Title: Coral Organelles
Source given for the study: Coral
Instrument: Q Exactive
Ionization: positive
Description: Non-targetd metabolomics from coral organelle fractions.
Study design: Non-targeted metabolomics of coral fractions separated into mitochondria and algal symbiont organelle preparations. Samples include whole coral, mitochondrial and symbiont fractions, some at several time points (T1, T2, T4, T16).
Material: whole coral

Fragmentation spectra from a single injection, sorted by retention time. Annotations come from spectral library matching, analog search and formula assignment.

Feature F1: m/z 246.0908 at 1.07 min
88.0217:92[C3H6NS+] 156.0116:106[C6H6NO2S+ (loss of C3H10N2O)] 188.0376:999[C7H10NO3S+ (loss of C2H6N2)] 222.9198:37 246.0912:102[C9H16N3O3S+ (precursor)]
What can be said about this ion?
C9H16N3O3S+ fits the precursor and fragments; [M+H]+ of C9H15N3O3S. Structure not assigned.

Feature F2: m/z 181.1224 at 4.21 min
83.0493:327[C5H7O+ (loss of C6H10O)] 95.0492:83[C6H7O+ (loss of C5H10O)] 97.0649:183[C6H9O+ (loss of C5H8O)] 121.1013:92[C9H13+ (loss of C2H4O2)] 123.0805:92 125.0598:999[C7H9O2+ (loss of C4H8)] 140.0683:63 145.1014:69[C11H13+ (loss of 2 H2O)] 163.1118:913[C11H15O+ (loss of H2O)] 181.1223:434[C11H17O2+ (precursor)]
Which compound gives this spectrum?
Composition C11H17O2+; not identified further. (p = 1.00)

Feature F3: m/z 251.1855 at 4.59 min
99.0806:66[C6H11O+] 117.0911:999[C6H13O2+] 123.0415:43 163.0744:38 175.1326:87[C9H19O3+ (loss of C3H8O2)] 193.0836:851 193.1427:32 204.9571:67 222.9394:46 251.1838:131[C12H27O5+ (precursor)]
Which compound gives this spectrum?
Likely formula C12H26O5 ([M+H]+, ion C12H27O5+). Class: Organooxygen compounds. (p = 0.99).
Possible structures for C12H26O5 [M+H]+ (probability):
  Tetrapropylene glycol, CC(O)COC(C)COC(C)COC(C)CO 45%
  CC(O)COC(C)COCC(C)OCC(C)O 8%
  CC(O)COCC(C)OC(C)COCC(C)O 7%
  1-[2-[2-(2-hydroxypropoxy)propoxy]propoxy]propan-2-ol, CC(O)COCC(C)OCC(C)OCC(C)O 5%
  CC(CO)OC(C)COCC(C)OC(C)CO (in silico) 3%
  not listed 32%

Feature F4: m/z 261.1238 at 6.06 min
130.0652:129[C9H8N+] 132.0808:116[C9H10N+] 159.0918:999[C10H11N2+] 160.0759:364[C10H10NO+] 170.0602:162[C11H8NO+ (loss of C3H9NO2)] 187.0867:257[C11H11N2O+ (loss of C3H6O2)] 201.1024:971[C12H13N2O+ (loss of C2H4O2)] 202.0863:831[C12H12NO2+ (loss of C2H5NO)] 219.1131:118[C12H15N2O2+ (loss of C2H2O)] 229.0973:143[C13H13N2O2+ (loss of CH4O)]
Which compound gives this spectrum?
Composition C14H17N2O3+; not identified further. Class: Carboxylic acids and derivatives. (p = 1.00)

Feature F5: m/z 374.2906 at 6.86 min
85.0286:999[C4H5O2+] 97.1013:41[C7H13+] 121.1012:31 144.1021:31 177.1639:76[C13H21+] 195.1744:90[C13H23O+] 297.2064:206[C17H29O4+ (loss of C3H11NO)] 374.2905:917[C20H40NO5+ (precursor)]
Best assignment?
Fragments are those of a acylcarnitine. Mass fits CAR 13:0;O, C20H39NO5, as [M+H]+.

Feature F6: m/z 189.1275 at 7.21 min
105.0701:48[C8H9+ (loss of C5H8O)] 119.0856:111[C9H11+ (loss of C4H6O)] 145.1013:176[C11H13+ (loss of C2H4O)] 147.0804:46[C10H11O+ (loss of C3H6)] 147.1169:214[C11H15+ (loss of C2H2O)] 156.0936:251[C12H12+•] 159.1170:105[C12H15+ (loss of CH2O)] 171.1169:523[C13H15+ (loss of H2O)] 174.1042:68[C12H14O+•] 189.1275:999[C13H17O+ (precursor)]
Identity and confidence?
Composition C13H17O+; not identified further. (p = 1.00)

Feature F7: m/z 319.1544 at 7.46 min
95.0493:299[C6H7O+] 165.0547:266[C9H9O3+] 203.0698:197[C12H11O3+] 217.0864:475[C13H13O3+] 217.1216:282[C14H17O2+] 235.1333:199[C14H19O3+ (loss of C4H4O2)] 259.1330:661[C16H19O3+ (loss of C2H4O2)] 277.1436:999[C16H21O4+ (loss of C2H2O)] 301.1435:217[C18H21O4+ (loss of H2O)] 319.1537:314[C18H23O5+ (precursor)]
Identity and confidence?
Likely formula C18H22O5 ([M+H]+, ion C18H23O5+). (p = 0.89)

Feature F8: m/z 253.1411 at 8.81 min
97.0650:48[C6H9O+] 115.0756:45[C6H11O2+] 121.0624:64[C6H10NaO+] 123.0418:339 123.0808:83 125.0211:42[C4H6NaO3+] 137.0575:150[C6H10NaO2+] 179.0682:144[C8H12NaO3+ (loss of C4H10O)] 195.0997:166[C9H16NaO3+ (loss of C3H6O)] 253.1412:999[C12H22NaO4+ (precursor)]
Which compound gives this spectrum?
Likely formula C12H22O4 ([M+Na]+, ion C12H22NaO4+). (p = 0.91)

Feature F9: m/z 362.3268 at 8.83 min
88.0759:75[C4H10NO+] 90.9767:121 97.0651:55[C6H9O+] 99.0442:52[C5H7O2+] 102.0913:58[C5H12NO+] 113.0597:61[C6H9O2+] 158.9645:82 256.2638:631[C16H34NO+] 344.3170:58[C20H42NO3+ (loss of H2O)] 362.3271:999[C20H44NO4+ (precursor)]
What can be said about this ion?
Tentative composition C20H44NO4+. (p = 0.84)

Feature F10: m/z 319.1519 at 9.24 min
95.0857:12[C7H11+] 97.0649:14[C6H9O+] 99.0442:89[C5H7O2+] 101.0600:16[C5H9O2+] 181.0865:53[C10H13O3+] 203.1051:28[C11H16NaO2+] 237.1499:10 259.1306:142[C14H20NaO3+ (loss of C2H4O2)] 261.1472:19[C14H22NaO3+ (loss of C2H2O2)] 319.1527:999[C16H24NaO5+ (precursor)]
What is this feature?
Likely formula C16H24O5 ([M+Na]+, ion C16H24NaO5+). (p = 0.95)

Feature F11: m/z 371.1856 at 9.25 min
95.0492:196[C6H7O+] 109.0649:999[C7H9O+] 123.0424:182 131.0856:100[C10H11+] 137.0598:127[C8H9O2+] 149.0600:106[C9H9O2+] 175.0758:87[C11H11O2+] 187.0751:83[C12H11O2+] 215.0702:108[C13H11O3+] 235.1329:93[C14H19O3+]
Which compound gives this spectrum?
Composition C22H27O5+; not identified further. (p = 1.00)

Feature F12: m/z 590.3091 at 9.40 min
88.0395:472[C3H6NO2+] 98.9842:321[H4O4P+] 106.0500:244[C3H8NO3+] 173.0211:234[C3H10O6P+] 179.1432:394[C12H19O+] 331.2634:999[C22H35O2+] 405.3003:849[C25H41O4+] 485.2667:555[C25H42O7P+] 503.2772:614[C25H44O8P+ (loss of C3H5NO2)] 590.3086:180[C28H49NO10P+ (precursor)]
What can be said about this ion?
Likely formula C28H48NO10P ([M+H]+, ion C28H49NO10P+). Class: Glycerophospholipids. (p = 0.97).
Possible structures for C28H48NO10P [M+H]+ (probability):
  CCCCCc1oc(C=CCCCCCCCCC(=O)OCC(O)COP(=O)(O)OCC(N)C(=O)O)c(C)c1C (in silico) 18%
  not listed 82%

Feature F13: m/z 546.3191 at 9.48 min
98.9845:281[H4O4P+] 119.0857:178[C9H11+] 133.1013:181[C10H13+] 179.1428:303[C12H19O+] 331.2634:943[C22H35O2+] 405.3007:999[C25H41O4+] 485.2668:857[C25H42O7P+ (loss of C2H7NO)] 503.2780:977[C25H44O8P+ (loss of C2H5N)] 528.3094:180[C27H47NO7P+ (loss of H2O)] 546.3208:289[C27H49NO8P+ (precursor)]
Identity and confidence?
Likely formula C27H48NO8P ([M+H]+, ion C27H49NO8P+). (p = 0.87).
Possible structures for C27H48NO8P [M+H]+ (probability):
  CCCCCc1oc(C=CCCCCCCCCC(=O)OCC(O)COP(=O)(O)OCCN)c(C)c1C (in silico) 14%
  CCCCCc1oc(C=CCCCCCCCCC(=O)OC(CO)COP(=O)(O)OCCN)c(C)c1C (in silico) 3%
  not listed 83%

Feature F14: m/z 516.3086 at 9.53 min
86.0966:182[C5H12N+] 104.1071:822[C5H14NO+] 124.9999:84[C2H6O4P+] 184.0736:999[C5H15NO4P+] 498.2986:86[C26H45NO6P+ (loss of H2O)] 516.3098:183[C26H47NO7P+ (precursor)]
What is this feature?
Lipid: LPC 18:4 (C26H46NO7P, [M+H]+).

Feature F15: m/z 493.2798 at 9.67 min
79.0544:594[C6H7+] 81.0701:517[C6H9+] 85.0286:971[C4H5O2+] 91.0391:703[C3H7O3+] 91.0543:999[C7H7+] 93.0699:702[C7H9+] 97.0285:872[C5H5O2+] 105.0699:704[C8H9+] 119.0856:773[C9H11+] 131.0856:528[C10H11+]
Identity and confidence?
Composition C27H41O8+; not identified further. (p = 0.97)

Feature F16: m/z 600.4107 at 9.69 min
86.0966:50[C5H12N+] 97.0647:50[C6H9O+] 104.1070:999[C5H14NO+] 132.1022:149[C6H14NO2+] 473.2507:194 533.2731:73 582.4005:999[C32H56NO8+ (loss of H2O)]
Identity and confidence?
Level 4: C32H57NO9 | [M+H]+.

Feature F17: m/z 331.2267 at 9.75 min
79.0545:354[C6H7+] 81.0701:373[C6H9+] 91.0543:523[C7H7+] 93.0700:468[C7H9+] 105.0699:999[C8H9+] 119.0856:445[C9H11+] 131.0855:380[C10H11+] 133.1012:346[C10H13+] 145.1012:350[C11H13+] 331.2270:813[C21H31O3+ (precursor)]
Annotation?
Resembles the [M+H]+ spectrum of *OCC1CO1 with * = one 20:4 acyl chain (m/z 361.2737); the precursor differs by -C2H6. Formula C21H30O3, [M+H]+. Treat the relationship as a lead only.

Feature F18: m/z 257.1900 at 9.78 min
95.0856:80[C7H11+] 121.1013:79[C9H13+] 131.0855:76[C10H11+] 145.1011:99[C11H13+] 169.1012:96[C13H13+ (loss of C5H12O)] 173.1325:123[C13H17+ (loss of C5H8O)] 183.1172:93[C14H15+ (loss of C4H10O)] 213.1633:125[C16H21+ (loss of C2H4O)] 239.1800:288[C18H23+ (loss of H2O)] 257.1902:999[C18H25O+ (precursor)]
What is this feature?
Composition C18H25O+; not identified further. (p = 1.00)

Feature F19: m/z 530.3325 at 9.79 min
81.0701:466[C6H9+] 105.0699:534[C8H9+] 119.0855:597[C9H11+] 121.1012:569[C9H13+] 133.1012:594[C10H13+] 147.1168:565[C11H15+] 161.1326:976[C12H17+] 175.1481:704[C13H19+] 241.1952:983[C18H25+] 259.2058:999[C18H27O+]
Annotation?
Likely formula C27H44O9 ([M+NH4]+, ion C27H48NO9+). (p = 0.97)

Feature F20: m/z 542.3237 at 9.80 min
86.0965:183[C5H12N+] 104.1070:803[C5H14NO+] 124.9999:82[C2H6O4P+] 184.0734:999[C5H15NO4P+] 524.3134:75[C28H47NO6P+ (loss of H2O)] 542.3242:169[C28H49NO7P+ (precursor)]
Best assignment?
Level 3: LPC 20:5 | C28H48NO7P | [M+H]+.

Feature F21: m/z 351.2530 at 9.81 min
119.0856:418[C9H11+] 121.1012:389[C9H13+] 133.1013:396[C10H13+] 147.1169:432[C11H15+] 161.1326:772[C12H17+] 175.1482:493[C13H19+] 241.1953:691[C18H25+] 259.2060:999[C18H27O+ (loss of C3H8O3)] 293.1361:534 351.2534:856[C21H35O4+ (precursor)]
Annotation?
Composition C21H35O4+; not identified further. (p = 1.00)

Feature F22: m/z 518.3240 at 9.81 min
86.0966:181[C5H12N+] 104.1070:817[C5H14NO+] 124.9999:77[C2H6O4P+] 184.0734:999[C5H15NO4P+] 500.3140:76[C26H47NO6P+ (loss of H2O)] 518.3250:189[C26H49NO7P+ (precursor)]
What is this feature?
lysophosphatidylcholine; LPC 18:3; C26H48NO7P; [M+H]+.

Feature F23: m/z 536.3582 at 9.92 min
86.0966:39 104.1070:999[C5H14NO+] 132.1019:185[C6H14NO2+] 536.3588:810[C30H50NO7+ (precursor)]
Identity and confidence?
C30H50NO7+ fits the precursor and fragments; [M+H]+ of C30H49NO7. Structure not assigned.

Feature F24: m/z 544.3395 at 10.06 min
86.0966:211[C5H12N+] 91.8658:85 99.0443:67[C5H7O2+] 104.1070:938[C5H14NO+] 109.1016:73[C8H13+] 113.0600:68[C6H9O2+] 140.0675:72 184.0734:999[C5H15NO4P+] 441.3037:77 526.3297:86[C28H49NO6P+ (loss of H2O)]
Which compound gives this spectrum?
Level 3: LPC 20:4 | C28H50NO7P | [M+H]+. Double-bond position and branching are not determined.

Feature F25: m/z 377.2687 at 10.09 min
93.0700:307[C7H9+] 119.0856:327[C9H11+] 131.0856:321[C10H11+] 133.1013:340[C10H13+] 145.1012:317[C11H13+] 187.1483:308[C14H19+] 201.1638:448[C15H21+] 267.2109:765[C20H27+] 285.2214:999[C20H29O+ (loss of C3H8O3)] 377.2691:988[C23H37O4+ (precursor)]
Which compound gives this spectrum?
Composition C23H37O4+; not identified further. (p = 1.00)

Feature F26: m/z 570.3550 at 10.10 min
86.0966:153[C5H12N+] 91.0543:34 104.1070:298[C5H14NO+] 124.9999:91[C2H6O4P+] 131.0859:43[C10H11+] 133.1010:40[C10H13+] 184.0734:999[C5H15NO4P+] 201.1644:40[C15H21+] 285.2206:35 570.3608:56[C30H53NO7P+ (precursor)]
Best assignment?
Level 3: LPC 22:5 | C30H52NO7P | [M+H]+. The chain is known only by its carbons and double bonds.

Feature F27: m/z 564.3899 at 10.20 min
86.0966:44[C5H12N+] 97.0648:36 104.1070:999[C5H14NO+] 132.1021:202[C6H14NO2+] 564.3898:821[C32H54NO7+ (precursor)]
Annotation?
Level 4: C32H54NO7+.

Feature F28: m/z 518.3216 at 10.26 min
86.0967:143[C5H12N+] 97.0650:41 104.1071:999[C5H14NO+] 146.9818:174[C2H5NaO4P+] 313.2735:131[C19H37O3+] 459.2485:705[C21H41NaO7P+ (loss of C3H9N)]
What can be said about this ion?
C24H50NO7P, seen as [M+Na]+: LPC 16:0. (lysophosphatidylcholine)

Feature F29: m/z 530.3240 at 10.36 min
79.0545:122[C6H7+] 81.0700:207[C6H9+] 91.0545:123[C7H7+] 93.0699:178[C7H9+] 95.0857:208[C7H11+] 107.0855:125[C8H11+] 119.0854:110[C9H11+] 121.1014:136[C9H13+] 358.3118:138[C24H40NO+] 389.3054:999[C25H41O3+]
Annotation?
[M+H]+ of LPE 22:4, C27H48NO7P (rule-based lipid annotation).

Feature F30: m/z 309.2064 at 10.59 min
81.0701:74[C6H9+] 111.0441:136[C6H7O2+] 137.0598:999[C8H9O2+] 147.1169:60[C11H15+] 161.0962:61[C11H13O+] 203.1796:95[C15H23+] 231.1746:144[C16H23O+ (loss of C2H6O3)] 249.1852:138[C16H25O2+ (loss of C2H4O2)] 277.1801:508[C17H25O3+ (loss of CH4O)] 295.1907:240[C17H27O4+ (loss of CH2)]
What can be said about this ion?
Composition C18H29O4+; not identified further. (p = 0.98)

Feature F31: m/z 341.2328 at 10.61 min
123.0417:542 137.0593:999[C8H9O2+] 183.0634:195 193.0841:308 209.0787:354 211.0945:174 237.1102:310 277.1802:861[C17H25O3+ (loss of C2H8O2)] 295.1908:412[C17H27O4+ (loss of C2H6O)] 296.2953:258
Which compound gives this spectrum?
Composition C19H33O5+; not identified further. Another ion of the same compound would help confirm this. (p = 0.91)

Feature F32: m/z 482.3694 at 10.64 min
86.0966:34 97.0649:33 104.1072:249 123.0418:32 227.2009:999[C14H27O2+] 341.3051:104[C21H41O3+]
Identity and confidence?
Composition C24H52NO8+; not identified further. (p = 0.97)

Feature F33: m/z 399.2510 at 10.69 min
123.0418:262 137.0575:66[C6H10NaO2+] 193.0841:72[C9H14NaO3+] 197.0786:65[C8H14NaO4+] 199.0728:65[C11H12NaO2+] 209.0789:69[C9H14NaO4+] 211.0947:55[C9H16NaO4+] 237.1097:98[C11H18NaO4+] 311.1476:51 399.2512:999[C23H36NaO4+ (precursor)]
Identity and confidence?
Composition C23H36NaO4+; not identified further. Another ion of the same compound would help confirm this. (p = 0.94)

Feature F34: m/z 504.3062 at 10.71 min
95.0857:44 120.9661:125 123.0802:35 145.9978:30[C2H6NNaO3P+] 195.0030:110[C3H9NaO6P+] 341.3054:264[C21H41O3+] 443.2539:231[C21H41NaO6P+ (loss of C2H7NO)] 461.2643:999[C21H43NaO7P+ (loss of C2H5N)] 504.3070:223[C23H48NNaO7P+ (precursor)]
What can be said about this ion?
Lipid LPE 18:0 (C23H48NO7P, [M+Na]+), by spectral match. (lysophosphatidylethanolamine)

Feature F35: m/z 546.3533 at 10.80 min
86.0966:152[C5H12N+] 104.1071:999[C5H14NO+] 146.9819:207[C2H5NaO4P+] 341.3050:92[C21H41O3+] 487.2800:611[C23H45NaO7P+ (loss of C3H9N)] 546.3521:192[C26H54NNaO7P+ (precursor)]
Annotation?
LPC 18:0, C26H54NO7P, [M+Na]+ (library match). Compound class: lysophosphatidylcholine.

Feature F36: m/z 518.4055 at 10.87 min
86.0965:50[C5H12N+] 104.1071:999[C5H14NO+] 132.1021:203[C6H14NO2+] 518.4039:897[C28H56NO7+ (precursor)]
What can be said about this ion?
Composition C28H56NO7+; not identified further. (p = 0.98)

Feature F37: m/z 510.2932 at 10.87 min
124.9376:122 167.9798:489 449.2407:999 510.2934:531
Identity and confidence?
No annotation.

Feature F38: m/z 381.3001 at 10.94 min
99.0805:140[C6H11O+] 123.0805:154 179.1431:340[C12H19O+] 209.0785:138 251.2007:185[C16H27O2+] 293.2108:161[C18H29O3+ (loss of C5H12O)] 303.2681:198[C21H35O+ (loss of C2H6O3)] 331.2633:701[C22H35O2+ (loss of CH6O2)] 349.2739:999[C22H37O3+ (loss of CH4O)] 363.2894:550[C23H39O3+ (loss of H2O)]
What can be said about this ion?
Composition C23H41O4+; not identified further. (p = 0.99)
